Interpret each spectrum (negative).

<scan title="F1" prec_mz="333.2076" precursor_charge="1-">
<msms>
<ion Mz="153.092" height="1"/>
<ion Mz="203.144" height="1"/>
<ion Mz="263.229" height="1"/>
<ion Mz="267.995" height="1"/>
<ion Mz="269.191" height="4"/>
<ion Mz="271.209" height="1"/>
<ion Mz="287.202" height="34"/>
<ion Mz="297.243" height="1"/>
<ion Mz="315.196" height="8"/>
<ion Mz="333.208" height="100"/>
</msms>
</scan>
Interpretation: Composition C20H29O4-; not identified further. Confidence 1.00. Collision energy 27.5.
Peak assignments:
  153.092 C9H13O2-
  203.144 C14H19O-
  269.191 C19H25O- loss of CH2O2 + H2O
  287.202 C19H27O2- loss of CH2O2
  315.196 C20H27O3- loss of H2O
  333.208 precursor

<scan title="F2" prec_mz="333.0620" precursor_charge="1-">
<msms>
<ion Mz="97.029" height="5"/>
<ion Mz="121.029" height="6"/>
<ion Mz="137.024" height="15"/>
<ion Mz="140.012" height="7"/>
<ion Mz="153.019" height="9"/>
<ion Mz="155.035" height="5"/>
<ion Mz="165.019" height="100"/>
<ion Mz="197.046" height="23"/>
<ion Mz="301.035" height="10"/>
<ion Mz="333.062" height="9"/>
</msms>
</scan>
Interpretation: Likely formula C16H14O8 ([M-H]-, ion C16H13O8-). Confidence 0.98. Collision energy 27.5.
Peak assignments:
  97.029 C5H5O2-
  121.029 C7H5O2-
  137.024 C7H5O3-
  153.019 C7H5O4-
  155.035 C7H7O4-
  165.019 C8H5O4-
  197.046 C9H9O5-
  301.035 C15H9O7- loss of CH4O
  333.062 precursor
Ranked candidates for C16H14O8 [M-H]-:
  jaboticabin, COC(=O)Cc1c(O)cc(O)cc1OC(=O)c1ccc(O)c(O)c1 0.41
  not listed 0.59

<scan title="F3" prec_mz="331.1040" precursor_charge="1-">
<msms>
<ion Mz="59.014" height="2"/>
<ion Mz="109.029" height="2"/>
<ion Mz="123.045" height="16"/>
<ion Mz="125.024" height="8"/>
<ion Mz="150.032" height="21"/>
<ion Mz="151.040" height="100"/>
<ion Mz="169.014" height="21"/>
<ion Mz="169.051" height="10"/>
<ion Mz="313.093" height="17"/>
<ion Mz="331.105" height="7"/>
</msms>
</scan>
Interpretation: Likely formula C14H20O9 ([M-H]-, ion C14H19O9-). Confidence 0.99. Collision energy 27.5.
Peak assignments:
  123.045 C7H7O2-
  125.024 C6H5O3-
  150.032 C8H6O3-•
  151.040 C8H7O3-
  169.014 C7H5O5-
  169.051 C8H9O4-
  313.093 C14H17O8- loss of H2O
  331.105 precursor
Ranked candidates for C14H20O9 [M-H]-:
  OCC1OC(OCC(O)c2ccc(O)c(O)c2)C(O)C(O)C1O (in silico) 0.10
  not listed 0.90

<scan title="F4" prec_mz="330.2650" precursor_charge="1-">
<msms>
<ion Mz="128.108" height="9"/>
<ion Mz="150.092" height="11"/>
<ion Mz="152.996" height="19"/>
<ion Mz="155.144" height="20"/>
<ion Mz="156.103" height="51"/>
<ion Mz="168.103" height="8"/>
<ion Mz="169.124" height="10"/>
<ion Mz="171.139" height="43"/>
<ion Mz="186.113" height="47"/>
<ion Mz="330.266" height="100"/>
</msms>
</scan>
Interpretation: Likely formula C18H37NO4 ([M-H]-, ion C18H36NO4-). Confidence 0.99. Collision energy 27.5.
Peak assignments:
  128.108 C7H14NO-
  150.092 C9H12NO-
  155.144 C10H19O-
  156.103 C8H14NO2-
  168.103 C9H14NO2-
  169.124 C10H17O2-
  171.139 C10H19O2-
  186.113 C9H16NO3-
  330.266 precursor

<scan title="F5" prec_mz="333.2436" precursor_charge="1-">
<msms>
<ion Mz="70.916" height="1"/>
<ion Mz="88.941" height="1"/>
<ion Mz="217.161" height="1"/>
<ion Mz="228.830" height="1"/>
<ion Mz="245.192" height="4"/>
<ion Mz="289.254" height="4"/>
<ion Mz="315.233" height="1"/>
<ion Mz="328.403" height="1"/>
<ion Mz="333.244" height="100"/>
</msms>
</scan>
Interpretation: Likely formula C21H34O3 ([M-H]-, ion C21H33O3-). Confidence 0.88. Collision energy 27.5.
Peak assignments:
  217.161 C15H21O-
  245.192 C17H25O- loss of C4H8O2
  289.254 C20H33O- loss of CO2
  315.233 C21H31O2- loss of H2O
  333.244 precursor

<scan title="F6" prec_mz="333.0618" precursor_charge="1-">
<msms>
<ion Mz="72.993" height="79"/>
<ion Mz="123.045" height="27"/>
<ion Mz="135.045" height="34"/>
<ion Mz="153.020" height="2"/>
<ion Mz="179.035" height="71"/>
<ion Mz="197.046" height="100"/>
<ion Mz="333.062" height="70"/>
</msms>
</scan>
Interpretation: Likely formula C16H14O8 ([M-H]-, ion C16H13O8-). Confidence 0.99. Collision energy 27.5.
Peak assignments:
  72.993 C2HO3-
  123.045 C7H7O2-
  135.045 C8H7O2-
  179.035 C9H7O4-
  197.046 C9H9O5-
  333.062 precursor
Ranked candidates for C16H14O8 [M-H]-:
  O=C(OC(Cc1ccc(O)c(O)c1)C(=O)O)c1ccc(O)c(O)c1 (in silico) 0.10
  O=C(O)CCc1ccc(OOC(=O)c2ccc(O)c(O)c2)c(O)c1 0.05
  O=C(Oc1ccc(CC(O)C(=O)O)cc1O)c1ccc(O)c(O)c1 (in silico) 0.04
  not listed 0.81

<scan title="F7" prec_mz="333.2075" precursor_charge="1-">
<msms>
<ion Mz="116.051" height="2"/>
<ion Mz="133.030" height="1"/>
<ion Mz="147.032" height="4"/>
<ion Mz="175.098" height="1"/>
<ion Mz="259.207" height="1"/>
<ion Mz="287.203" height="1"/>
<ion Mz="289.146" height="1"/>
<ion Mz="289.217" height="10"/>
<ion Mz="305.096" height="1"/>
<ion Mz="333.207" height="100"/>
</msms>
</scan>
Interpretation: Composition C20H29O4-; not identified further. Confidence 1.00. Collision energy 27.5.
Peak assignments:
  133.030 C8H5O2-
  175.098 C8H15O4-
  259.207 C18H27O- loss of C2H2O3
  287.203 C19H27O2- loss of CH2O2
  289.146 C17H21O4- loss of C3H8
  289.217 C19H29O2- loss of CO2
  333.207 precursor

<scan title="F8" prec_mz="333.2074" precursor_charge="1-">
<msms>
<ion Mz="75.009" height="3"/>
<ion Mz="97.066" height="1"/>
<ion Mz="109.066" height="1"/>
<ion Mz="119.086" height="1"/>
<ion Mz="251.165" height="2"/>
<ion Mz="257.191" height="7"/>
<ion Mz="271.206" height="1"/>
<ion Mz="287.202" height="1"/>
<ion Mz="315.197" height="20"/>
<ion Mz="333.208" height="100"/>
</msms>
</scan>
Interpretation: Composition C20H29O4-; not identified further. Confidence 1.00. Collision energy 27.5.
Peak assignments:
  75.009 C2H3O3-
  97.066 C6H9O-
  109.066 C7H9O-
  119.086 C9H11-
  251.165 C15H23O3- loss of C5H6O
  257.191 C18H25O- loss of C2H4O3
  271.206 C19H27O- loss of CH2O3
  287.202 C19H27O2- loss of CH2O2
  315.197 C20H27O3- loss of H2O
  333.208 precursor

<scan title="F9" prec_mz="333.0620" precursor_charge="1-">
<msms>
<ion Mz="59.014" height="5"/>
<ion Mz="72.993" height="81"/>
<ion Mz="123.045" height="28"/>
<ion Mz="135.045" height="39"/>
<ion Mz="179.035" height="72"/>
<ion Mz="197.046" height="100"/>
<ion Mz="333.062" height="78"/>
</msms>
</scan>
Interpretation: Likely formula C16H14O8 ([M-H]-, ion C16H13O8-). Confidence 0.99. Collision energy 27.5.
Peak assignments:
  59.014 C2H3O2-
  72.993 C2HO3-
  123.045 C7H7O2-
  135.045 C8H7O2-
  179.035 C9H7O4-
  197.046 C9H9O5-
  333.062 precursor
Ranked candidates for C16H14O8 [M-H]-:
  O=C(OC(Cc1ccc(O)c(O)c1)C(=O)O)c1ccc(O)c(O)c1 (in silico) 0.10
  O=C(O)CCc1ccc(OOC(=O)c2ccc(O)c(O)c2)c(O)c1 0.05
  O=C(Oc1ccc(CC(O)C(=O)O)cc1O)c1ccc(O)c(O)c1 (in silico) 0.04
  not listed 0.81

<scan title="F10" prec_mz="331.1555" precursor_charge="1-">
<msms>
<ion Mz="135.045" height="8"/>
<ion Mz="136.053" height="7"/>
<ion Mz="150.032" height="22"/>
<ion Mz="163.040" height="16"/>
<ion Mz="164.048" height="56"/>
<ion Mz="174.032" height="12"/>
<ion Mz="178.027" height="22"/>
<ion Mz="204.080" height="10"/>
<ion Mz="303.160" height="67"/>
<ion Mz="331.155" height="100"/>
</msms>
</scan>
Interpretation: Likely formula C19H24O5 ([M-H]-, ion C19H23O5-). Confidence 0.99. Collision energy 27.5.
Peak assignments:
  135.045 C8H7O2-
  136.053 C8H8O2-•
  150.032 C8H6O3-•
  163.040 C9H7O3-
  164.048 C9H8O3-•
  174.032 C10H6O3-•
  178.027 C9H6O4-•
  204.080 C12H12O3-•
  303.160 C18H23O4- loss of CO
  331.155 precursor

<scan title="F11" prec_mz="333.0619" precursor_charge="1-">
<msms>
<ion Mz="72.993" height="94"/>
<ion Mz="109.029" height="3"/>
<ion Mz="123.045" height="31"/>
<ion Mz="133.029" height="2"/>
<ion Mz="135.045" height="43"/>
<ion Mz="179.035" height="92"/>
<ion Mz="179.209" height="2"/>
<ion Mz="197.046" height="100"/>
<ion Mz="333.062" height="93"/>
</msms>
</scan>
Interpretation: Likely formula C16H14O8 ([M-H]-, ion C16H13O8-). Confidence 0.99. Collision energy 27.5.
Peak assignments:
  72.993 C2HO3-
  123.045 C7H7O2-
  135.045 C8H7O2-
  179.035 C9H7O4-
  197.046 C9H9O5-
  333.062 precursor
Ranked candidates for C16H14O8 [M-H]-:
  O=C(OC(Cc1ccc(O)c(O)c1)C(=O)O)c1ccc(O)c(O)c1 (in silico) 0.10
  O=C(O)CCc1ccc(OOC(=O)c2ccc(O)c(O)c2)c(O)c1 0.05
  O=C(Oc1ccc(CC(O)C(=O)O)cc1O)c1ccc(O)c(O)c1 (in silico) 0.04
  not listed 0.81

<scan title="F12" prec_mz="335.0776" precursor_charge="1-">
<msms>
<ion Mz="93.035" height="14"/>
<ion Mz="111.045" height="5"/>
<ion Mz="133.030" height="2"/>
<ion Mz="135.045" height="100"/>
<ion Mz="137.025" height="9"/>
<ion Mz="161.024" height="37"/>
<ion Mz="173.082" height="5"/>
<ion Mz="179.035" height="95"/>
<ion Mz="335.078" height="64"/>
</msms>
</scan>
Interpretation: Composition C16H15O8-; not identified further. Likely class: Cinnamic acids and derivatives. Confidence 1.00. Collision energy 27.5.
Peak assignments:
  93.035 C6H5O-
  111.045 C6H7O2-
  135.045 C8H7O2-
  137.025 C7H5O3-
  161.024 C9H5O3-
  179.035 C9H7O4-
  335.078 precursor

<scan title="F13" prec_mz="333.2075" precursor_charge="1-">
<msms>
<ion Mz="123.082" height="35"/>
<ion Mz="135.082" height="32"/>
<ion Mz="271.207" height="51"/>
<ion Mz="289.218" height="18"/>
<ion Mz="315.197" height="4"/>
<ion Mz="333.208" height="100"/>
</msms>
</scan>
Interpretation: Composition C20H29O4-; not identified further. Confidence 1.00. Collision energy 27.5.
Peak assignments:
  123.082 C8H11O-
  135.082 C9H11O-
  271.207 C19H27O- loss of CH2O3
  289.218 C19H29O2- loss of CO2
  315.197 C20H27O3- loss of H2O
  333.208 precursor

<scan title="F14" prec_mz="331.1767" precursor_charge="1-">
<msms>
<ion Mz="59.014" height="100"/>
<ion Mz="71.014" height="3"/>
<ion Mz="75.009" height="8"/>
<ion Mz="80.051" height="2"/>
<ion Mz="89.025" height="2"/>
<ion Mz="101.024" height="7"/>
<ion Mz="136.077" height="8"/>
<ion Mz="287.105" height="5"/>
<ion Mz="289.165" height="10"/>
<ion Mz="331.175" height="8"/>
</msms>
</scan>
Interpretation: Likely formula C16H28O7 ([M-H]-, ion C16H27O7-). Confidence 0.93. Collision energy 27.5.
Peak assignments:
  59.014 C2H3O2-
  75.009 C2H3O3-
  101.024 C4H5O3-
  289.165 C14H25O6- loss of C2H2O
  331.175 precursor

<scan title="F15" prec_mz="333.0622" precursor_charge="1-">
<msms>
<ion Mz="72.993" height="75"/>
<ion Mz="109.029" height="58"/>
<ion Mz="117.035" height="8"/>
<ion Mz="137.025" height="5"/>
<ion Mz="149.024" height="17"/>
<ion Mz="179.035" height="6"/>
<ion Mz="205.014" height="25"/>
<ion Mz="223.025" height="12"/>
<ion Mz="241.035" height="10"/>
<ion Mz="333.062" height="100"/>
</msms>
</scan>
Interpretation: Likely formula C16H14O8 ([M-H]-, ion C16H13O8-). Confidence 0.99. Collision energy 27.5.
Peak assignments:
  72.993 C2HO3-
  109.029 C6H5O2-
  117.035 C8H5O-
  137.025 C7H5O3-
  149.024 C8H5O3-
  179.035 C9H7O4-
  223.025 C10H7O6-
  241.035 C10H9O7- loss of C6H4O
  333.062 precursor
Ranked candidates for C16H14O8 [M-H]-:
  bis(2-hydroxyphenyl) 2,3-dihydroxybutanedioate, O=C(Oc1ccccc1O)C(O)C(O)C(=O)Oc1ccccc1O 0.20
  bis(4-hydroxyphenyl) 2,3-dihydroxybutanedioate, O=C(Oc1ccc(O)cc1)C(O)C(O)C(=O)Oc1ccc(O)cc1 0.14
  bis(3-hydroxyphenyl) 2,3-dihydroxybutanedioate, O=C(Oc1cccc(O)c1)C(O)C(O)C(=O)Oc1cccc(O)c1 0.11
  O=C(c1ccc(O)c(O)c1)c1cc(O)c(O)cc1CC(O)C(=O)O 0.08
  O=C(O)C(O)C(O)(C(=O)Oc1ccccc1O)c1ccccc1O 0.04
  not listed 0.43

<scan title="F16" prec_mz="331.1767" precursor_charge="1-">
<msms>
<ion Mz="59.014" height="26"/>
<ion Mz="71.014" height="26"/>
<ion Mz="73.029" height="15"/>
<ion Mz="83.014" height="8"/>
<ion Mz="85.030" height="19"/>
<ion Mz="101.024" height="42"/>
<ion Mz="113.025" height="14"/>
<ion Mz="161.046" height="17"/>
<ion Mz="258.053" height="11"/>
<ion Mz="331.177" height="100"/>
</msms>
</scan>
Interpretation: Likely formula C16H28O7 ([M-H]-, ion C16H27O7-). Likely class: Prenol lipids. Confidence 0.95. Collision energy 27.5.
Peak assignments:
  59.014 C2H3O2-
  71.014 C3H3O2-
  73.029 C3H5O2-
  83.014 C4H3O2-
  85.030 C4H5O2-
  101.024 C4H5O3-
  113.025 C5H5O3-
  161.046 C6H9O5-
  331.177 precursor

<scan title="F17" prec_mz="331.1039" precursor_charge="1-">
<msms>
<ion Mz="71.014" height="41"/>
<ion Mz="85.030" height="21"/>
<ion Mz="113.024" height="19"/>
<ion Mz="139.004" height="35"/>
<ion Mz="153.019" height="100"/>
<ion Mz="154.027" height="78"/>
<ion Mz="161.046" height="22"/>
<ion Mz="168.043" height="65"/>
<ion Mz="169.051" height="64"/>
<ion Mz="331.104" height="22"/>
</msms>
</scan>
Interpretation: Composition C14H19O9-; not identified further. Likely class: Organooxygen compounds. Confidence 1.00. Collision energy 27.5.
Peak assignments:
  71.014 C3H3O2-
  85.030 C4H5O2-
  113.024 C5H5O3-
  153.019 C7H5O4-
  154.027 C7H6O4-•
  161.046 C6H9O5-
  168.043 C8H8O4-•
  169.051 C8H9O4-
  331.104 precursor

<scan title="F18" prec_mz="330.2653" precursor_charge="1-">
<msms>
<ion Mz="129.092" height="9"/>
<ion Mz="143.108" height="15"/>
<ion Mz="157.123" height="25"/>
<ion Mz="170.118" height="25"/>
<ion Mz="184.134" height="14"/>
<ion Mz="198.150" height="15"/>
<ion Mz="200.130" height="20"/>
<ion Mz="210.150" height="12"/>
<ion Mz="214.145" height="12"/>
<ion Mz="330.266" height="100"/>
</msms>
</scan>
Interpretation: Likely formula C18H37NO4 ([M-H]-, ion C18H36NO4-). Confidence 0.98. Collision energy 27.5.
Peak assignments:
  129.092 C7H13O2-
  143.108 C8H15O2-
  157.123 C9H17O2-
  170.118 C9H16NO2-
  184.134 C10H18NO2-
  198.150 C11H20NO2-
  200.130 C10H18NO3-
  214.145 C11H20NO3-
  330.266 precursor

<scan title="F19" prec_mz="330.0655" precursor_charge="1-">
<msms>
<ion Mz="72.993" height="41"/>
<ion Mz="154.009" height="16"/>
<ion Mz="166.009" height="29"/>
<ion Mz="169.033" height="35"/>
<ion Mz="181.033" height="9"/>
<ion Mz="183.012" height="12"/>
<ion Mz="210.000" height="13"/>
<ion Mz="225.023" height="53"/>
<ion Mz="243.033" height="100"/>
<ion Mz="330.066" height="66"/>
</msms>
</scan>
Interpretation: Likely formula C13H17NO7S ([M-H]-, ion C13H16NO7S-). Likely class: Carboxylic acids and derivatives. Confidence 0.80. Collision energy 27.5.
Peak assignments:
  72.993 C2HO3-
  154.009 C7H6O2S-•
  166.009 C8H6O2S-•
  169.033 C8H9O2S-
  181.033 C9H9O2S-
  183.012 C8H7O3S-
  210.000 C9H6O4S-•
  225.023 C10H9O4S-
  243.033 C10H11O5S- loss of C3H5NO2
  330.066 precursor

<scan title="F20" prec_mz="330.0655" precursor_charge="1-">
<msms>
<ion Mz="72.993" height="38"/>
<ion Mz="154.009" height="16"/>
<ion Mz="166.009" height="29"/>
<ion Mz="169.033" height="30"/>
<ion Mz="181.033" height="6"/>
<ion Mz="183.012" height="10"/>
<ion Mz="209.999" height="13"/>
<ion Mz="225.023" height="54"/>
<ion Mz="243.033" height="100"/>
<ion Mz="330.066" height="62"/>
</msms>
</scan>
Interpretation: Likely formula C13H17NO7S ([M-H]-, ion C13H16NO7S-). Likely class: Carboxylic acids and derivatives. Confidence 0.80. Collision energy 27.5.
Peak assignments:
  72.993 C2HO3-
  154.009 C7H6O2S-•
  166.009 C8H6O2S-•
  169.033 C8H9O2S-
  181.033 C9H9O2S-
  183.012 C8H7O3S-
  209.999 C9H6O4S-•
  225.023 C10H9O4S-
  243.033 C10H11O5S- loss of C3H5NO2
  330.066 precursor

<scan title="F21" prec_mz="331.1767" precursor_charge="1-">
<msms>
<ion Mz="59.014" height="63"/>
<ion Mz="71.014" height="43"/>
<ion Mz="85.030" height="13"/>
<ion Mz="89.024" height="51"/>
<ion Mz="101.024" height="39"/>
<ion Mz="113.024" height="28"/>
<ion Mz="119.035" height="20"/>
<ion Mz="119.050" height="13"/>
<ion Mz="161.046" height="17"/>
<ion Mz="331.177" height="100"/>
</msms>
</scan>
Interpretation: Likely formula C16H28O7 ([M-H]-, ion C16H27O7-). Likely class: Prenol lipids. Confidence 0.97. Collision energy 27.5.
Peak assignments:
  59.014 C2H3O2-
  71.014 C3H3O2-
  85.030 C4H5O2-
  89.024 C3H5O3-
  101.024 C4H5O3-
  113.024 C5H5O3-
  119.035 C4H7O4-
  119.050 C8H7O-
  161.046 C6H9O5-
  331.177 precursor

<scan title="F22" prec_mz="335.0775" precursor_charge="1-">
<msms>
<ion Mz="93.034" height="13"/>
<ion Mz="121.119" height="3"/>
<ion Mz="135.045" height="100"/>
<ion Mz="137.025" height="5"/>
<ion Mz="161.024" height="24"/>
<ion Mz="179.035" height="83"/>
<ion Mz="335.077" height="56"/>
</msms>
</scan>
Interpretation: Composition C16H15O8-; not identified further. Likely class: Cinnamic acids and derivatives. Confidence 1.00. Collision energy 27.5.
Peak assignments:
  93.034 C6H5O-
  135.045 C8H7O2-
  137.025 C7H5O3-
  161.024 C9H5O3-
  179.035 C9H7O4-
  335.077 precursor

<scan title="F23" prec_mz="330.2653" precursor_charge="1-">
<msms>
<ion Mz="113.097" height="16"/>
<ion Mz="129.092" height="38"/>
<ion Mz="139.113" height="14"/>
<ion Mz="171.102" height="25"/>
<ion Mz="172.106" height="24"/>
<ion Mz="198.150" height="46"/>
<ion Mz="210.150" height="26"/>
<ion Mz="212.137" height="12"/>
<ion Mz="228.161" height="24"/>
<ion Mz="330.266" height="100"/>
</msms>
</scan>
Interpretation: Likely formula C18H37NO4 ([M-H]-, ion C18H36NO4-). Likely class: Fatty Acyls. Confidence 0.99. Collision energy 27.5.
Peak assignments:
  113.097 C7H13O-
  129.092 C7H13O2-
  139.113 C9H15O-
  171.102 C9H15O3-
  198.150 C11H20NO2-
  228.161 C12H22NO3-
  330.266 precursor

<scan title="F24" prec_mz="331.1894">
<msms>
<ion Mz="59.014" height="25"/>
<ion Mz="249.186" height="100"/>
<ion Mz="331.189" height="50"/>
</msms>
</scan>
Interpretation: Not annotated. Collision energy 27.5.

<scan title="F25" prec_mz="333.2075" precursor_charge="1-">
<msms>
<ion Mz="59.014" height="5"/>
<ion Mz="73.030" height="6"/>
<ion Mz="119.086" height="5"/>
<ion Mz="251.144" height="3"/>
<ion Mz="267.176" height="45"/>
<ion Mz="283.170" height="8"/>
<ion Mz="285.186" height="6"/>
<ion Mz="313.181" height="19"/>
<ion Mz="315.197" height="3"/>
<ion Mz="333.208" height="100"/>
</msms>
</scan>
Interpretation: Composition C20H29O4-; not identified further. Confidence 1.00. Collision energy 27.5.
Peak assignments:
  59.014 C2H3O2-
  73.030 C3H5O2-
  119.086 C9H11-
  251.144 C18H19O- loss of C2H10O3
  267.176 C19H23O- loss of CH6O3
  283.170 C19H23O2- loss of CH6O2
  285.186 C19H25O2- loss of CH4O2
  315.197 C20H27O3- loss of H2O
  333.208 precursor

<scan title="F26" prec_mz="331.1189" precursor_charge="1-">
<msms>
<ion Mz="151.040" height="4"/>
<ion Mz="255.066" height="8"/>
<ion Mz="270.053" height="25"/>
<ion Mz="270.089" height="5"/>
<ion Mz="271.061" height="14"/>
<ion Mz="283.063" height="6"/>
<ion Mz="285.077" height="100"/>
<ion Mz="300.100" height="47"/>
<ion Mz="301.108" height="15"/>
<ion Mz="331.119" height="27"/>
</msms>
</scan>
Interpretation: Likely formula C18H20O6 ([M-H]-, ion C18H19O6-). Confidence 0.98. Collision energy 27.5.
Peak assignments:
  151.040 C8H7O3-
  255.066 C15H11O4- loss of C3H8O2
  270.053 C15H10O5-•
  271.061 C15H11O5- loss of C3H8O
  285.077 C16H13O5- loss of C2H6O
  300.100 C17H16O5-•
  301.108 C17H17O5- loss of CH2O
  331.119 precursor

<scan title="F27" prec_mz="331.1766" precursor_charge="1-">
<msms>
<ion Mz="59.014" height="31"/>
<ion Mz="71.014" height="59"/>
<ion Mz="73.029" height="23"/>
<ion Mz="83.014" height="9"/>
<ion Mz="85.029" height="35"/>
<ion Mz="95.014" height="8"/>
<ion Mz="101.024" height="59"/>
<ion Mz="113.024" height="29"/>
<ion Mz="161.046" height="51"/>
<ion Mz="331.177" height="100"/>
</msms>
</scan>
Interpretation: Likely formula C16H28O7 ([M-H]-, ion C16H27O7-). Likely class: Prenol lipids. Confidence 0.96. Collision energy 27.5.
Peak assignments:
  59.014 C2H3O2-
  71.014 C3H3O2-
  73.029 C3H5O2-
  83.014 C4H3O2-
  85.029 C4H5O2-
  95.014 C5H3O2-
  101.024 C4H5O3-
  113.024 C5H5O3-
  161.046 C6H9O5-
  331.177 precursor

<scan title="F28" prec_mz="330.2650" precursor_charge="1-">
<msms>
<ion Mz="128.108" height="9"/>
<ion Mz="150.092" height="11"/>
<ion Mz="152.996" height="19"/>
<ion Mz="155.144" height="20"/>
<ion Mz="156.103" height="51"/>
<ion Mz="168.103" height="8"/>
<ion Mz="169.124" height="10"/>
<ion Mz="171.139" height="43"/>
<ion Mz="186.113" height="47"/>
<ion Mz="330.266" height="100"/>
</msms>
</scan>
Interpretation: Likely formula C18H37NO4 ([M-H]-, ion C18H36NO4-). Confidence 0.99. Collision energy 27.5.
Peak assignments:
  128.108 C7H14NO-
  150.092 C9H12NO-
  155.144 C10H19O-
  156.103 C8H14NO2-
  168.103 C9H14NO2-
  169.124 C10H17O2-
  171.139 C10H19O2-
  186.113 C9H16NO3-
  330.266 precursor

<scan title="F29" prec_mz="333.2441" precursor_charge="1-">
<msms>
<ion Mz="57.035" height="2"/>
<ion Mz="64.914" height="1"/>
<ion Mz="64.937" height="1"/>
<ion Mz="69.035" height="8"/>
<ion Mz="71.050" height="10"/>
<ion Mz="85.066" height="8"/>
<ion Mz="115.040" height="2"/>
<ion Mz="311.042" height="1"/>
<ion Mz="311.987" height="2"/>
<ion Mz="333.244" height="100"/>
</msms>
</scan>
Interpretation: Composition C21H33O3-; not identified further. Confidence 0.94. Collision energy 27.5.
Peak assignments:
  57.035 C3H5O-
  69.035 C4H5O-
  71.050 C4H7O-
  85.066 C5H9O-
  115.040 C5H7O3-
  333.244 precursor

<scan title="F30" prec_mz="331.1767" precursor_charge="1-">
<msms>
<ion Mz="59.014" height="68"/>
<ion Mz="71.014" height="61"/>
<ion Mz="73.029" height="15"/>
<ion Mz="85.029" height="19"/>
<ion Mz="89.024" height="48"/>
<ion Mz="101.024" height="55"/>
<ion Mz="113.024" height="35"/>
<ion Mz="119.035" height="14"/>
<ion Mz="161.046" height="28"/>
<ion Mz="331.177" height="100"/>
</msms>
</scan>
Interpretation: Likely formula C16H28O7 ([M-H]-, ion C16H27O7-). Likely class: Prenol lipids. Confidence 0.98. Collision energy 27.5.
Peak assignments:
  59.014 C2H3O2-
  71.014 C3H3O2-
  73.029 C3H5O2-
  85.029 C4H5O2-
  89.024 C3H5O3-
  101.024 C4H5O3-
  113.024 C5H5O3-
  119.035 C4H7O4-
  161.046 C6H9O5-
  331.177 precursor

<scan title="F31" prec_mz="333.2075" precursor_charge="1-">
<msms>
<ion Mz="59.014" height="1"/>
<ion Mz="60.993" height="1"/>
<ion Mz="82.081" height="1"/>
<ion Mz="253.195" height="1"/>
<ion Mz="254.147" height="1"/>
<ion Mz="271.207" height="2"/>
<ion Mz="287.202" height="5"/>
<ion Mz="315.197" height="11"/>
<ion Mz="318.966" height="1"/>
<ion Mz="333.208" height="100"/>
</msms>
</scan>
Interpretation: Composition C20H29O4-; not identified further. Likely class: Prenol lipids. Confidence 1.00. Collision energy 27.5.
Peak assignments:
  59.014 C2H3O2-
  60.993 CHO3-
  271.207 C19H27O- loss of CH2O3
  287.202 C19H27O2- loss of CH2O2
  315.197 C20H27O3- loss of H2O
  333.208 precursor

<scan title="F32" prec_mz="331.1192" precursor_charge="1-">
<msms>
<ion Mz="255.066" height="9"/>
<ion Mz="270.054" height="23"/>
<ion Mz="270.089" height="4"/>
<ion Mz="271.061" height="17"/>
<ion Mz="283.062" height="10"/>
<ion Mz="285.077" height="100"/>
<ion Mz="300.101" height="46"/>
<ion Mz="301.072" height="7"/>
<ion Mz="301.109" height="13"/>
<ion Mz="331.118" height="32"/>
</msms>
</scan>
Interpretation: Likely formula C18H20O6 ([M-H]-, ion C18H19O6-). Confidence 1.00. Collision energy 27.5.
Peak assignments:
  255.066 C15H11O4- loss of C3H8O2
  270.054 C15H10O5-•
  271.061 C15H11O5- loss of C3H8O
  283.062 C16H11O5- loss of C2H8O
  285.077 C16H13O5- loss of C2H6O
  300.101 C17H16O5-•
  301.072 C16H13O6- loss of C2H6
  301.109 C17H17O5- loss of CH2O
  331.118 precursor

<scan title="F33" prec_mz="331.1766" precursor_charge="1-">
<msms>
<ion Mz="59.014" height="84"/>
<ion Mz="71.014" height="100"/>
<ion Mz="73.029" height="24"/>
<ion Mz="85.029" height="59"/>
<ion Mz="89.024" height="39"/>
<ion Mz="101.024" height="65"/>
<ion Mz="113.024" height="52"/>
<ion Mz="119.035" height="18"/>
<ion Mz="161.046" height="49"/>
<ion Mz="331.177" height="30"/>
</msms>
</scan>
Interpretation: Likely formula C16H28O7 ([M-H]-, ion C16H27O7-). Likely class: Prenol lipids. Confidence 0.98. Collision energy 27.5.
Peak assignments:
  59.014 C2H3O2-
  71.014 C3H3O2-
  73.029 C3H5O2-
  85.029 C4H5O2-
  89.024 C3H5O3-
  101.024 C4H5O3-
  113.024 C5H5O3-
  119.035 C4H7O4-
  161.046 C6H9O5-
  331.177 precursor

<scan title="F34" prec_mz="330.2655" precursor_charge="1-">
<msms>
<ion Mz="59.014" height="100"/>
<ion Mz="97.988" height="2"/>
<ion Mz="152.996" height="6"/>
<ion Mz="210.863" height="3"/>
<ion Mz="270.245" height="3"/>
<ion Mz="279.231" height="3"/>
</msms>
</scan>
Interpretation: Composition C18H36NO4-; not identified further. Confidence 0.97. Collision energy 27.5.
Peak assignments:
  59.014 C2H3O2-

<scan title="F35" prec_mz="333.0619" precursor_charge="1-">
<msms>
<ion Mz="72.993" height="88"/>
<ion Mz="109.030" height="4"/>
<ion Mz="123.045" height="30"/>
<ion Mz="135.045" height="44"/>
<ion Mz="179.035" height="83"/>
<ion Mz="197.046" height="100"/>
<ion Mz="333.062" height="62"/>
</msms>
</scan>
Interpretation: Likely formula C16H14O8 ([M-H]-, ion C16H13O8-). Confidence 0.99. Collision energy 27.5.
Peak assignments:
  72.993 C2HO3-
  109.030 C6H5O2-
  123.045 C7H7O2-
  135.045 C8H7O2-
  179.035 C9H7O4-
  197.046 C9H9O5-
  333.062 precursor
Ranked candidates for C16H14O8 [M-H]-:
  O=C(OC(Cc1ccc(O)c(O)c1)C(=O)O)c1ccc(O)c(O)c1 (in silico) 0.10
  O=C(O)CCc1ccc(OOC(=O)c2ccc(O)c(O)c2)c(O)c1 0.05
  O=C(Oc1ccc(CC(O)C(=O)O)cc1O)c1ccc(O)c(O)c1 (in silico) 0.04
  not listed 0.81

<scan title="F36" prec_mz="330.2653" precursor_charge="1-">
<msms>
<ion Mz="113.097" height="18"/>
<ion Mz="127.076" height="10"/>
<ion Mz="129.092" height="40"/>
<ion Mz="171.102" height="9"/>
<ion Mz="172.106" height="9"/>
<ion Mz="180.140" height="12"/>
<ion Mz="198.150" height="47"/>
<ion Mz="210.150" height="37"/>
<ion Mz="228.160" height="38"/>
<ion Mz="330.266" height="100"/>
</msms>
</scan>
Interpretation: Likely formula C18H37NO4 ([M-H]-, ion C18H36NO4-). Likely class: Fatty Acyls. Confidence 0.99. Collision energy 27.5.
Peak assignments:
  113.097 C7H13O-
  127.076 C7H11O2-
  129.092 C7H13O2-
  171.102 C9H15O3-
  180.140 C11H18NO-
  198.150 C11H20NO2-
  228.160 C12H22NO3-
  330.266 precursor

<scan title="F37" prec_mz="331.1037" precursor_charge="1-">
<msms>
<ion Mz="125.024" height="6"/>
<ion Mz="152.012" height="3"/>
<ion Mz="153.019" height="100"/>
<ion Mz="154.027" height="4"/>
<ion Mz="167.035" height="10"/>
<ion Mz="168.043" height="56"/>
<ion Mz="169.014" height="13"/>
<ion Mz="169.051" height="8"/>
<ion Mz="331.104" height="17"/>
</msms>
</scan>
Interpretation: Composition C14H19O9-; not identified further. Likely class: Organooxygen compounds. Confidence 1.00. Collision energy 27.5.
Peak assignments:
  125.024 C6H5O3-
  153.019 C7H5O4-
  167.035 C8H7O4-
  168.043 C8H8O4-•
  169.014 C7H5O5-
  169.051 C8H9O4-
  331.104 precursor

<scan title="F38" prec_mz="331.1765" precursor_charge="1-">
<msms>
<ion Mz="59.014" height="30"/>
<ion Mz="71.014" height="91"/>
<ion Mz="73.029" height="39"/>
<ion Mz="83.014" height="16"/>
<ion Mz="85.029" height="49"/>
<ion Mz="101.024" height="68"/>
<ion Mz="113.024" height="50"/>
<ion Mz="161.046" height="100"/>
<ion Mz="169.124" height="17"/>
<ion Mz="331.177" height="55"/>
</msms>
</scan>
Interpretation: Likely formula C16H28O7 ([M-H]-, ion C16H27O7-). Likely class: Prenol lipids. Confidence 0.96. Collision energy 27.5.
Peak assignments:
  59.014 C2H3O2-
  71.014 C3H3O2-
  73.029 C3H5O2-
  83.014 C4H3O2-
  85.029 C4H5O2-
  101.024 C4H5O3-
  113.024 C5H5O3-
  161.046 C6H9O5-
  169.124 C10H17O2-
  331.177 precursor

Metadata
Organism listed for the study: Coptis chinensis
Mass spectrometer: Q Exactive
Dataset: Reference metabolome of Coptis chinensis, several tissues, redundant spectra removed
